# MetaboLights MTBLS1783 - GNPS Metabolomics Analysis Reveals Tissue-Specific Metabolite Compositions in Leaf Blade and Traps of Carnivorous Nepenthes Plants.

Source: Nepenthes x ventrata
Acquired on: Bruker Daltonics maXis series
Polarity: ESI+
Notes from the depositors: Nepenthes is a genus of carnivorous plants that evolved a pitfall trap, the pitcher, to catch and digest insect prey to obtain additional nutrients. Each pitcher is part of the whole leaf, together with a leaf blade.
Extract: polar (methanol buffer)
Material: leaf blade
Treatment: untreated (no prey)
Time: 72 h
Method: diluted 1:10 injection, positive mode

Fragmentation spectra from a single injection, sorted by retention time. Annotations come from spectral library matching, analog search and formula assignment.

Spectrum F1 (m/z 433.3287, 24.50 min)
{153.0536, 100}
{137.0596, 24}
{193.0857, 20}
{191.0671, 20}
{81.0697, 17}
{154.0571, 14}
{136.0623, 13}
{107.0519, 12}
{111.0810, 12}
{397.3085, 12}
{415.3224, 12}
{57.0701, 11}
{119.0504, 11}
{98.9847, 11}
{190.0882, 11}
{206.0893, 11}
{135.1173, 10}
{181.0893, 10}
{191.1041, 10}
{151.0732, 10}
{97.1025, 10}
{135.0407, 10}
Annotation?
Composition C27H45O4+; not identified further. Estimated probability 0.91.
Ranked candidates for C27H44O4 [M+H]+: 0.15 Cc1cc(O)cc2c1OC(C)(CCCC(C)CCCC(C)CCCC(C)C(=O)O)CC2 | 0.85 other
Assigned peaks: 415.3224 = C27H43O3+ (loss of H2O) | 397.3085 = C27H41O2+ (loss of 2 H2O) | 193.0857 = C11H13O3+ | 153.0536 = C8H9O3+ | 137.0596 = C8H9O2+ | 135.1173 = C10H15+ | 111.0810 = C7H11O+ | 81.0697 = C6H9+ | 57.0701 = C4H9+

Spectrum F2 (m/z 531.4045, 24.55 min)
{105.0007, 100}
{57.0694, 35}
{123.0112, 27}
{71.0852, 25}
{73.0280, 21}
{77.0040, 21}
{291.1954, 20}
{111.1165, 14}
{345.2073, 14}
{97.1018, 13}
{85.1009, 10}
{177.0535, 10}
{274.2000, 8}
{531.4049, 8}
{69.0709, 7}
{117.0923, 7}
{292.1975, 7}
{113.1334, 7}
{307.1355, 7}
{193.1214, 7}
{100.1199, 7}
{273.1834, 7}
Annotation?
[M+H]+ of C30H58O5S; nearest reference CCCCCCCCCCCCOC(=O)CCSCCC(=O)OCCCCCCC(O)CCCCC, or a close isomer. Chain isomers are possible. Class: Organic acids and derivatives / Carboxylic acids and derivatives.
Assigned peaks: 531.4049 = C30H59O5S+ precursor | 345.2073 = C18H33O4S+ | 291.1954 = C18H27O3+ | 273.1834 = C18H25O2+ | 123.0112 = C3H7O3S+ | 113.1334 = C8H17+ | 111.1165 = C8H15+ | 105.0007 = C3H5O2S+ | 97.1018 = C7H13+ | 85.1009 = C6H13+ | 73.0280 = C3H5O2+ | 71.0852 = C5H11+

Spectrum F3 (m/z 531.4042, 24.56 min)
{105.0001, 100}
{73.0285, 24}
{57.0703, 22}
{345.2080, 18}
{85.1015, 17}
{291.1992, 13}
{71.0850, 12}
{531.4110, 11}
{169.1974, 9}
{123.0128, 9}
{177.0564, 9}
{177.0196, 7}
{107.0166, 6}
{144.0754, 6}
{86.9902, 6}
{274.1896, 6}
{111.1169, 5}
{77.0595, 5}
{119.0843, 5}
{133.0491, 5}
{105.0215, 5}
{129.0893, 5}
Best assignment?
Likely formula C30H58O5S ([M+H]+, ion C30H59O5S+). Class: Carboxylic acids and derivatives. Estimated probability 0.94.
Ranked candidates for C30H58O5S [M+H]+: 0.30 Didodecyl 3,3'-sulphinylbispropionate, CCCCCCCCCCCCOC(=O)CC[S+]([O-])CCC(=O)OCCCCCCCCCCCC | 0.04 CCCCCCCCCCCCOC(=O)CCSCCC(=O)OCCCCCCC(O)CCCCC | 0.03 CCCCCCCCCCCCOC(=O)CCSCC(O)C(=O)OCCCCCCCCCCCC | 0.03 CCCCCCCCCCCCOC(=O)CCSCCC(=O)OCCCCCCCCCCCCO (in silico) | 0.60 other
Assigned peaks: 531.4110 = C30H59O5S+ precursor | 345.2080 = C18H33O4S+ | 291.1992 = C15H31O3S+ | 177.0564 = C7H13O3S+ | 133.0491 = C5H9O4+ | 119.0843 = C9H11+ | 111.1169 = C8H15+ | 107.0166 = C3H7O2S+ | 105.0001 = C3H5O2S+ | 86.9902 = C3H3OS+ | 85.1015 = C6H13+ | 77.0595 = C3H9O2+ | 73.0285 = C3H5O2+ | 71.0850 = C5H11+ | 57.0703 = C4H9+

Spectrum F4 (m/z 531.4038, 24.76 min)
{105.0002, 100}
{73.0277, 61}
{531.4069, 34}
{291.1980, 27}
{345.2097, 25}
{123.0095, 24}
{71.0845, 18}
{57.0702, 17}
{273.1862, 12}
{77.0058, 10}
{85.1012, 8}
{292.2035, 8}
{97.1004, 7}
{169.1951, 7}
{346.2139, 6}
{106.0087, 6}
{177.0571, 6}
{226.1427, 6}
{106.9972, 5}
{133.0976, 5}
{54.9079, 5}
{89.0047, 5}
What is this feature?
Likely formula C30H58O5S ([M+H]+, ion C30H59O5S+). Class: Carboxylic acids and derivatives. Estimated probability 0.93.
Ranked candidates for C30H58O5S [M+H]+: 0.30 Didodecyl 3,3'-sulphinylbispropionate, CCCCCCCCCCCCOC(=O)CC[S+]([O-])CCC(=O)OCCCCCCCCCCCC | 0.04 CCCCCCCCCCCCOC(=O)CCSCCC(=O)OCCCCCCC(O)CCCCC | 0.03 CCCCCCCCCCCCOC(=O)CCSCC(O)C(=O)OCCCCCCCCCCCC | 0.03 CCCCCCCCCCCCOC(=O)CCSCCC(=O)OCCCCCCCCCCCCO (in silico) | 0.60 other
Assigned peaks: 531.4069 = C30H59O5S+ precursor | 345.2097 = C18H33O4S+ | 291.1980 = C15H31O3S+ | 177.0571 = C7H13O3S+ | 169.1951 = C12H25+ | 106.9972 = C2H3O5+ | 105.0002 = C3H5O2S+ | 97.1004 = C7H13+ | 89.0047 = C3H5OS+ | 85.1012 = C6H13+ | 77.0058 = C2H5OS+ | 73.0277 = C3H5O2+ | 71.0845 = C5H11+ | 57.0702 = C4H9+

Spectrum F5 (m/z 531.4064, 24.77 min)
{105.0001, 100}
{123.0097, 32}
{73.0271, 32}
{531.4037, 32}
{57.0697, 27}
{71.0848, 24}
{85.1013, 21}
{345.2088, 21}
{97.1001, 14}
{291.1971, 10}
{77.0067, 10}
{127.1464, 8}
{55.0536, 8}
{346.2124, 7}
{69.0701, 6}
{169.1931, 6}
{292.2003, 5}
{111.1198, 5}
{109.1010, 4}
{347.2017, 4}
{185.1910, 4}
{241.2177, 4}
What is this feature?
Level 3: C30H58O5S | [M+H]+ | CCCCCCCCCCCCOC(=O)CCSCCC(=O)OCCCCCCC(O)CCCCC or isomer Chain isomers are possible. Belongs to Organic acids and derivatives / Carboxylic acids and derivatives.
Assigned peaks: 531.4037 = C30H59O5S+ precursor | 345.2088 = C18H33O4S+ | 241.2177 = C15H29O2+ | 185.1910 = C12H25O+ | 123.0097 = C3H7O3S+ | 105.0001 = C3H5O2S+ | 97.1001 = C7H13+ | 85.1013 = C6H13+ | 77.0067 = C2H5OS+ | 73.0271 = C3H5O2+ | 71.0848 = C5H11+

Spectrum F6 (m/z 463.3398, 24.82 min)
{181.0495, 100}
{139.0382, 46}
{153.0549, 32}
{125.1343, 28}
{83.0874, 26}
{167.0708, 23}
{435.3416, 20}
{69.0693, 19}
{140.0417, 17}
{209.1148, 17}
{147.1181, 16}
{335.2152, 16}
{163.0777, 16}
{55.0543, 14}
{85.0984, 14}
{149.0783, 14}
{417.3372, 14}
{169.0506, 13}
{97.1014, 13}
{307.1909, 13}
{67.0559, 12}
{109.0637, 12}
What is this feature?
Composition C28H47O5+; not identified further. Estimated probability 0.99.
Assigned peaks: 417.3372 = C27H45O3+ (loss of CH2O2) | 307.1909 = C18H27O4+ | 181.0495 = C9H9O4+ | 169.0506 = C8H9O4+ | 167.0708 = C9H11O3+ | 153.0549 = C8H9O3+ | 139.0382 = C7H7O3+ | 109.0637 = C7H9O+ | 97.1014 = C7H13+ | 69.0693 = C5H9+ | 55.0543 = C4H7+

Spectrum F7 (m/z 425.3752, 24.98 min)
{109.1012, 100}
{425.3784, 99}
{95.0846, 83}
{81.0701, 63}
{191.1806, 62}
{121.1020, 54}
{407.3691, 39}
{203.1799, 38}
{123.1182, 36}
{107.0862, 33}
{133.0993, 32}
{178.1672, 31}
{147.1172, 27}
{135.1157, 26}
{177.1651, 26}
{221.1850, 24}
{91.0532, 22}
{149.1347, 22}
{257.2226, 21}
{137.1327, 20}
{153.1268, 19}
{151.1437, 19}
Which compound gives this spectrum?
Composition C30H49O+; not identified further. Estimated probability 0.99.
Assigned peaks: 425.3784 = C30H49O+ precursor | 407.3691 = C30H47+ (loss of H2O) | 203.1799 = C15H23+ | 191.1806 = C14H23+ | 153.1268 = C10H17O+ | 147.1172 = C11H15+ | 137.1327 = C10H17+ | 135.1157 = C10H15+ | 121.1020 = C9H13+ | 109.1012 = C8H13+ | 107.0862 = C8H11+ | 95.0846 = C7H11+ | 91.0532 = C7H7+ | 81.0701 = C6H9+

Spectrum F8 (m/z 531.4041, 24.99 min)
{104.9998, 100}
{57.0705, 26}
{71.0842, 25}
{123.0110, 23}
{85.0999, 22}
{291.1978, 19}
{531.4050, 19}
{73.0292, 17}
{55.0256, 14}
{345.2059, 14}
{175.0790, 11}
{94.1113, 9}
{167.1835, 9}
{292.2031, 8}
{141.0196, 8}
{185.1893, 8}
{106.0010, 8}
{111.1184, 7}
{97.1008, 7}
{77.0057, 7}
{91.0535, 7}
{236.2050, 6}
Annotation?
Level 3: C30H58O5S | [M+H]+ | C(CSCCC(=O)OCCCCCCCCCCCC)C(=O)OCCCCCCC(O)CCCCC or isomer Chain, branch and double-bond positions are not determined. (Organic acids and derivatives > Carboxylic acids and derivatives).
Assigned peaks: 531.4050 = C30H59O5S+ precursor | 291.1978 = C15H31O3S+ | 185.1893 = C12H25O+ | 123.0110 = C3H7O3S+ | 104.9998 = C3H5O2S+ | 97.1008 = C7H13+ | 85.0999 = C6H13+ | 77.0057 = C2H5OS+ | 73.0292 = C3H5O2+ | 71.0842 = C5H11+

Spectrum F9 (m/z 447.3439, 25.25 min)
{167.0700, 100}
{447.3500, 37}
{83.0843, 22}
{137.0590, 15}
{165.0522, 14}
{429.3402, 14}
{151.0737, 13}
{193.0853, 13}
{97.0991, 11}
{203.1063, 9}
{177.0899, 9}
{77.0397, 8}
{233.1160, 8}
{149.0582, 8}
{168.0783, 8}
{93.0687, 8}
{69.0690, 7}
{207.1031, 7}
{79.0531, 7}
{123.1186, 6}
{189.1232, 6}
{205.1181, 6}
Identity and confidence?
Composition C28H47O4+; not identified further. Estimated probability 0.91.
Assigned peaks: 447.3500 = C28H47O4+ precursor | 233.1160 = C14H17O3+ | 203.1063 = C13H15O2+ | 193.0853 = C11H13O3+ | 177.0899 = C11H13O2+ | 167.0700 = C9H11O3+ | 137.0590 = C8H9O2+ | 93.0687 = C7H9+ | 83.0843 = C6H11+ | 79.0531 = C6H7+ | 77.0397 = C6H5+ | 69.0690 = C5H9+

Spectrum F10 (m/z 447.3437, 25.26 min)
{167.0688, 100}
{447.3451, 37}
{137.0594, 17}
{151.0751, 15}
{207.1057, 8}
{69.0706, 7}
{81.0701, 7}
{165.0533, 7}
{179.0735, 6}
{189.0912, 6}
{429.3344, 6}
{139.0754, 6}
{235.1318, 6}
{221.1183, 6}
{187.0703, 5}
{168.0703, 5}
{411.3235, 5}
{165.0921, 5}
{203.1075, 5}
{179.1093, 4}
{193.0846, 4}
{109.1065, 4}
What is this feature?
Composition C28H47O4+; not identified further. Estimated probability 0.91.
Assigned peaks: 447.3451 = C28H47O4+ precursor | 429.3344 = C28H45O3+ (loss of H2O) | 411.3235 = C28H43O2+ (loss of 2 H2O) | 235.1318 = C14H19O3+ | 221.1183 = C13H17O3+ | 203.1075 = C13H15O2+ | 193.0846 = C11H13O3+ | 189.0912 = C12H13O2+ | 167.0688 = C9H11O3+ | 165.0921 = C10H13O2+ | 165.0533 = C9H9O3+ | 151.0751 = C9H11O2+ | 139.0754 = C8H11O2+ | 137.0594 = C8H9O2+ | 81.0701 = C6H9+ | 69.0706 = C5H9+

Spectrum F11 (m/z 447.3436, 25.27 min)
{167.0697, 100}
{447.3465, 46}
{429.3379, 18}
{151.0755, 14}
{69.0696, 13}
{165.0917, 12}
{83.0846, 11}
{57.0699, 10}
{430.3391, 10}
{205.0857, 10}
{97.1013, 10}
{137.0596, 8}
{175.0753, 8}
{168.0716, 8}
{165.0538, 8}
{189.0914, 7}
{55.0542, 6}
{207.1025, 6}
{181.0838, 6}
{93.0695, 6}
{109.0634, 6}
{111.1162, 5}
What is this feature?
Composition C28H47O4+; not identified further. Estimated probability 0.91.
Assigned peaks: 447.3465 = C28H47O4+ precursor | 429.3379 = C28H45O3+ (loss of H2O) | 207.1025 = C12H15O3+ | 205.0857 = C12H13O3+ | 189.0914 = C12H13O2+ | 175.0753 = C11H11O2+ | 167.0697 = C9H11O3+ | 165.0917 = C10H13O2+ | 165.0538 = C9H9O3+ | 151.0755 = C9H11O2+ | 137.0596 = C8H9O2+ | 111.1162 = C8H15+ | 109.0634 = C7H9O+ | 97.1013 = C7H13+ | 93.0695 = C7H9+ | 83.0846 = C6H11+ | 69.0696 = C5H9+ | 57.0699 = C4H9+ | 55.0542 = C4H7+

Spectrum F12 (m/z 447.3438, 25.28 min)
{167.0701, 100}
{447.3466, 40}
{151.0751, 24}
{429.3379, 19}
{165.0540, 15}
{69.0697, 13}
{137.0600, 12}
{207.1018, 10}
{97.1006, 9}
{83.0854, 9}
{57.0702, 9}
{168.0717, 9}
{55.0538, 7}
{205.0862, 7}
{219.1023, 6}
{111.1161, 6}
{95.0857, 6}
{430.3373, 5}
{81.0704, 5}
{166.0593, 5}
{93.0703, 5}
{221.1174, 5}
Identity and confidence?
Composition C28H47O4+; not identified further. Estimated probability 0.91.
Assigned peaks: 447.3466 = C28H47O4+ precursor | 429.3379 = C28H45O3+ (loss of H2O) | 221.1174 = C13H17O3+ | 219.1023 = C13H15O3+ | 207.1018 = C12H15O3+ | 205.0862 = C12H13O3+ | 167.0701 = C9H11O3+ | 165.0540 = C9H9O3+ | 151.0751 = C9H11O2+ | 137.0600 = C8H9O2+ | 111.1161 = C8H15+ | 97.1006 = C7H13+ | 95.0857 = C7H11+ | 93.0703 = C7H9+ | 83.0854 = C6H11+ | 81.0704 = C6H9+ | 69.0697 = C5H9+ | 57.0702 = C4H9+ | 55.0538 = C4H7+

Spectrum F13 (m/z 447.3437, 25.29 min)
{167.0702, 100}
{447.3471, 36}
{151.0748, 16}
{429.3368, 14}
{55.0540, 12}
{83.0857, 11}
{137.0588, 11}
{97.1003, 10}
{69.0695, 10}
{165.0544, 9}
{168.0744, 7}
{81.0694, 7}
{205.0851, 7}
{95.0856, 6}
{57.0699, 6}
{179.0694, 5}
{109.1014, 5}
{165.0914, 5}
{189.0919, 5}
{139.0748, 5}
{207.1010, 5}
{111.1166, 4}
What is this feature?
Composition C28H47O4+; not identified further. Estimated probability 0.91.
Assigned peaks: 447.3471 = C28H47O4+ precursor | 429.3368 = C28H45O3+ (loss of H2O) | 207.1010 = C12H15O3+ | 205.0851 = C12H13O3+ | 189.0919 = C12H13O2+ | 179.0694 = C10H11O3+ | 167.0702 = C9H11O3+ | 165.0914 = C10H13O2+ | 165.0544 = C9H9O3+ | 151.0748 = C9H11O2+ | 139.0748 = C8H11O2+ | 137.0588 = C8H9O2+ | 111.1166 = C8H15+ | 109.1014 = C8H13+ | 97.1003 = C7H13+ | 95.0856 = C7H11+ | 83.0857 = C6H11+ | 81.0694 = C6H9+ | 69.0695 = C5H9+ | 57.0699 = C4H9+ | 55.0540 = C4H7+

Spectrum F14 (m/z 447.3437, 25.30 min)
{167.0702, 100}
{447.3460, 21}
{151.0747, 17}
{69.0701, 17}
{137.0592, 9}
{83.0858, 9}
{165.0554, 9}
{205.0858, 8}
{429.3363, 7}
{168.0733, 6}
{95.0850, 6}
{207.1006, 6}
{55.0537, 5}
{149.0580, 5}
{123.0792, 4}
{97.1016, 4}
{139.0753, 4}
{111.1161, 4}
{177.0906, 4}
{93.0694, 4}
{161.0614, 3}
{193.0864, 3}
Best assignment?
Composition C28H47O4+; not identified further. Estimated probability 0.91.
Assigned peaks: 447.3460 = C28H47O4+ precursor | 429.3363 = C28H45O3+ (loss of H2O) | 207.1006 = C12H15O3+ | 205.0858 = C12H13O3+ | 167.0702 = C9H11O3+ | 165.0554 = C9H9O3+ | 151.0747 = C9H11O2+ | 139.0753 = C8H11O2+ | 137.0592 = C8H9O2+ | 123.0792 = C8H11O+ | 111.1161 = C8H15+ | 97.1016 = C7H13+ | 95.0850 = C7H11+ | 83.0858 = C6H11+ | 69.0701 = C5H9+ | 55.0537 = C4H7+

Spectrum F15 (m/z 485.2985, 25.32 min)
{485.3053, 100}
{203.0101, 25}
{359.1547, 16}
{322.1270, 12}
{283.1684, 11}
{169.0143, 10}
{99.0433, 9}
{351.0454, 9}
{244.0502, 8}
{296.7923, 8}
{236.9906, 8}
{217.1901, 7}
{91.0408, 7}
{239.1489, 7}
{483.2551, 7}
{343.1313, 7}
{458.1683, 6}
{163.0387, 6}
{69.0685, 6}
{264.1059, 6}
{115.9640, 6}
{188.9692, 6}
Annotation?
Unknown.

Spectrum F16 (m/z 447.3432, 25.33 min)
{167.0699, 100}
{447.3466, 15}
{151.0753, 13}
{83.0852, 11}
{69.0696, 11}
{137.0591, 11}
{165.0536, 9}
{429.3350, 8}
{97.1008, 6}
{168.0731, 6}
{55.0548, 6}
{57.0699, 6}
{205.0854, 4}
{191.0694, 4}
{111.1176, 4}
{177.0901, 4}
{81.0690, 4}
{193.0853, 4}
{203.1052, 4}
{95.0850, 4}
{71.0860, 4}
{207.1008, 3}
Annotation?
Composition C28H47O4+; not identified further. Estimated probability 0.91.
Assigned peaks: 447.3466 = C28H47O4+ precursor | 429.3350 = C28H45O3+ (loss of H2O) | 205.0854 = C12H13O3+ | 193.0853 = C11H13O3+ | 191.0694 = C11H11O3+ | 177.0901 = C11H13O2+ | 167.0699 = C9H11O3+ | 165.0536 = C9H9O3+ | 151.0753 = C9H11O2+ | 137.0591 = C8H9O2+ | 111.1176 = C8H15+ | 97.1008 = C7H13+ | 83.0852 = C6H11+ | 81.0690 = C6H9+ | 69.0696 = C5H9+ | 57.0699 = C4H9+ | 55.0548 = C4H7+

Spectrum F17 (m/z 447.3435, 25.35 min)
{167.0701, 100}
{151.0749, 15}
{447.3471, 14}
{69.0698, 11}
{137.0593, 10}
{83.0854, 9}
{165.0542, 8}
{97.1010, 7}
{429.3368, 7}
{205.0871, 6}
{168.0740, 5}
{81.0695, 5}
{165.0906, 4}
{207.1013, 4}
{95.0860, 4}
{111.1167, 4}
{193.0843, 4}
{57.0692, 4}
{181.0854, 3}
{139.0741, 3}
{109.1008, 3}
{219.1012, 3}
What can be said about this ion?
Composition C28H47O4+; not identified further. Estimated probability 0.91.
Assigned peaks: 447.3471 = C28H47O4+ precursor | 429.3368 = C28H45O3+ (loss of H2O) | 207.1013 = C12H15O3+ | 205.0871 = C12H13O3+ | 167.0701 = C9H11O3+ | 165.0906 = C10H13O2+ | 165.0542 = C9H9O3+ | 151.0749 = C9H11O2+ | 137.0593 = C8H9O2+ | 97.1010 = C7H13+ | 95.0860 = C7H11+ | 83.0854 = C6H11+ | 81.0695 = C6H9+ | 69.0698 = C5H9+

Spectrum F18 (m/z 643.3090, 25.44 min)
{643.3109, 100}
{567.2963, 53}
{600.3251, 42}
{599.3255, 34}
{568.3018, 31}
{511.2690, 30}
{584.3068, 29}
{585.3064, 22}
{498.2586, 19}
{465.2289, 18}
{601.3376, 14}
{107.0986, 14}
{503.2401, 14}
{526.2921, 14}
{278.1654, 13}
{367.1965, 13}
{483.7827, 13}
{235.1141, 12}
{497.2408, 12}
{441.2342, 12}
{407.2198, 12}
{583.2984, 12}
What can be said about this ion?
No confident match or formula.

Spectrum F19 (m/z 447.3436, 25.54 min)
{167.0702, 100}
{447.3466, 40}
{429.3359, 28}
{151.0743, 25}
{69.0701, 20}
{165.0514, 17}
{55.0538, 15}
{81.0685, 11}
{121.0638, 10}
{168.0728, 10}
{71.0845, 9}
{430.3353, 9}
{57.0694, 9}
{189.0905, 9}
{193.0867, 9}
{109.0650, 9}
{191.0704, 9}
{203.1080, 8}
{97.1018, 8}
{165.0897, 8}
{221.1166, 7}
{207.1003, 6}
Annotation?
Composition C28H47O4+; not identified further. Estimated probability 0.91.
Assigned peaks: 447.3466 = C28H47O4+ precursor | 429.3359 = C28H45O3+ (loss of H2O) | 221.1166 = C13H17O3+ | 207.1003 = C12H15O3+ | 203.1080 = C13H15O2+ | 193.0867 = C11H13O3+ | 191.0704 = C11H11O3+ | 189.0905 = C12H13O2+ | 167.0702 = C9H11O3+ | 165.0897 = C10H13O2+ | 151.0743 = C9H11O2+ | 121.0638 = C8H9O+ | 109.0650 = C7H9O+ | 97.1018 = C7H13+ | 71.0845 = C5H11+ | 69.0701 = C5H9+ | 57.0694 = C4H9+ | 55.0538 = C4H7+

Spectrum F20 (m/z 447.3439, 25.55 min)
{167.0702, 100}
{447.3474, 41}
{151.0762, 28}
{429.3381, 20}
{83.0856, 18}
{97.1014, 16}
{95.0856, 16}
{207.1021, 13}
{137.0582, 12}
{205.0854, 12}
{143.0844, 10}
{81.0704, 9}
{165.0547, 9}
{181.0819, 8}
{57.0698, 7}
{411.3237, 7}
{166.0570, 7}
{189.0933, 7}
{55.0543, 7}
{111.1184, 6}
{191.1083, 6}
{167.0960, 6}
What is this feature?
Composition C28H47O4+; not identified further. Estimated probability 0.91.
Assigned peaks: 447.3474 = C28H47O4+ precursor | 429.3381 = C28H45O3+ (loss of H2O) | 411.3237 = C28H43O2+ (loss of 2 H2O) | 207.1021 = C12H15O3+ | 205.0854 = C12H13O3+ | 167.0702 = C9H11O3+ | 165.0547 = C9H9O3+ | 151.0762 = C9H11O2+ | 143.0844 = C11H11+ | 97.1014 = C7H13+ | 95.0856 = C7H11+ | 83.0856 = C6H11+ | 81.0704 = C6H9+ | 57.0698 = C4H9+ | 55.0543 = C4H7+

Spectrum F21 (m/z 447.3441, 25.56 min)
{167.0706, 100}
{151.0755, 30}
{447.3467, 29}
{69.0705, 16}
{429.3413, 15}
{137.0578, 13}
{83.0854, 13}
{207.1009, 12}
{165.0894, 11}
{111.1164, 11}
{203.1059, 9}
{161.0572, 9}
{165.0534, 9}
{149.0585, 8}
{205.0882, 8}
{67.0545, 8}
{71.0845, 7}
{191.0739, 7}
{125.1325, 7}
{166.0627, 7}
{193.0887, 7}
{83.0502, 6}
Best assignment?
Composition C28H47O4+; not identified further. Estimated probability 0.91.
Assigned peaks: 447.3467 = C28H47O4+ precursor | 207.1009 = C12H15O3+ | 203.1059 = C13H15O2+ | 167.0706 = C9H11O3+ | 165.0534 = C9H9O3+ | 151.0755 = C9H11O2+ | 149.0585 = C9H9O2+ | 125.1325 = C9H17+ | 111.1164 = C8H15+ | 83.0854 = C6H11+ | 83.0502 = C5H7O+ | 71.0845 = C5H11+ | 69.0705 = C5H9+ | 67.0545 = C5H7+

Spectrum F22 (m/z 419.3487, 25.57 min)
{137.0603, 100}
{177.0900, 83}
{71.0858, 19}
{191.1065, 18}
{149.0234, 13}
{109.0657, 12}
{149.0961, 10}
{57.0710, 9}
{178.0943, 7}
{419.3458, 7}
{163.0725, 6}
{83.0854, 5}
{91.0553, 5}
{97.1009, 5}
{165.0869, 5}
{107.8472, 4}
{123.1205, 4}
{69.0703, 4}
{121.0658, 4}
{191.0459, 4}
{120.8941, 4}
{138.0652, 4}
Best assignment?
Likely formula C27H46O3 ([M+H]+, ion C27H47O3+). Class: Prenol lipids. Estimated probability 0.92.
Ranked candidates for C27H46O3 [M+H]+: 0.49 Cc1cc(O)cc2c1OC(C)(CCCC(C)CCCC(C)CCCC(C)CO)CC2 | 0.51 other
Assigned peaks: 191.1065 = C12H15O2+ | 177.0900 = C11H13O2+ | 149.0961 = C10H13O+ | 137.0603 = C8H9O2+ | 121.0658 = C8H9O+ | 109.0657 = C7H9O+ | 97.1009 = C7H13+ | 91.0553 = C7H7+ | 83.0854 = C6H11+ | 71.0858 = C5H11+ | 69.0703 = C5H9+ | 57.0710 = C4H9+

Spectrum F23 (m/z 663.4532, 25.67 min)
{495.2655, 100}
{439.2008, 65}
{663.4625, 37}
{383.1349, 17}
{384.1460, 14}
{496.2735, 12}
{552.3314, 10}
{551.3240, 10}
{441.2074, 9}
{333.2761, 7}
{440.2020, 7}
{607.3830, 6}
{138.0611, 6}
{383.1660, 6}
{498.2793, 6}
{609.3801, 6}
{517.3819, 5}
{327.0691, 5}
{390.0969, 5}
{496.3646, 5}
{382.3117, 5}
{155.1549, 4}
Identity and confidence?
Tentative: Tris(2,4-di-tert-butylphenyl)phosphate (C42H63O4P, [M+H]+), c1(C(C)(C)C)ccc(OP(=O)(Oc2ccc(C(C)(C)C)cc2C(C)(C)C)Oc2ccc(C(C)(C)C)cc2C(C)(C)C)c(C(C)(C)C)c1, or a close isomer. Class: Organic acids and derivatives / Organic phosphoric acids and derivatives.
Assigned peaks: 552.3314 = C34H49O4P+• | 496.2735 = C30H41O4P+• | 495.2655 = C30H40O4P+ | 439.2008 = C26H32O4P+ | 384.1460 = C22H25O4P+•

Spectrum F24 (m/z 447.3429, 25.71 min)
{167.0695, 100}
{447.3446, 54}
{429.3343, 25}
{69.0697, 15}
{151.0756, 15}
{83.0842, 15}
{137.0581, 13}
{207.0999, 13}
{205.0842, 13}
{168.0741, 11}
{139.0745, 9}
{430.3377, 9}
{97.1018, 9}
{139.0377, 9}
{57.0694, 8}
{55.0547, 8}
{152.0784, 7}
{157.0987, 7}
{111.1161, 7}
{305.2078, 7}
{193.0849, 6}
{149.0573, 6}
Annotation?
Composition C28H47O4+; not identified further. Estimated probability 0.91.
Assigned peaks: 447.3446 = C28H47O4+ precursor | 429.3343 = C28H45O3+ (loss of H2O) | 207.0999 = C12H15O3+ | 205.0842 = C12H13O3+ | 193.0849 = C11H13O3+ | 167.0695 = C9H11O3+ | 151.0756 = C9H11O2+ | 139.0745 = C8H11O2+ | 139.0377 = C7H7O3+ | 111.1161 = C8H15+ | 97.1018 = C7H13+ | 83.0842 = C6H11+ | 69.0697 = C5H9+ | 57.0694 = C4H9+ | 55.0547 = C4H7+

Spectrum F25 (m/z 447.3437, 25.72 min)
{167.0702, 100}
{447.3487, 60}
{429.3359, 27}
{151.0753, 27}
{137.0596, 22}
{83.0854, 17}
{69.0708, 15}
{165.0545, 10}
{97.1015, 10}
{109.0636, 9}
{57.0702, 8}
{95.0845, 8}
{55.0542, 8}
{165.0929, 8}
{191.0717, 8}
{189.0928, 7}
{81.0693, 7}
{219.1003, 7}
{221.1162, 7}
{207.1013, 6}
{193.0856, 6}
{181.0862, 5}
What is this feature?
Composition C28H47O4+; not identified further. Estimated probability 0.91.
Assigned peaks: 447.3487 = C28H47O4+ precursor | 429.3359 = C28H45O3+ (loss of H2O) | 221.1162 = C13H17O3+ | 219.1003 = C13H15O3+ | 207.1013 = C12H15O3+ | 193.0856 = C11H13O3+ | 181.0862 = C10H13O3+ | 167.0702 = C9H11O3+ | 165.0545 = C9H9O3+ | 151.0753 = C9H11O2+ | 137.0596 = C8H9O2+ | 109.0636 = C7H9O+ | 97.1015 = C7H13+ | 95.0845 = C7H11+ | 83.0854 = C6H11+ | 81.0693 = C6H9+ | 69.0708 = C5H9+ | 57.0702 = C4H9+ | 55.0542 = C4H7+
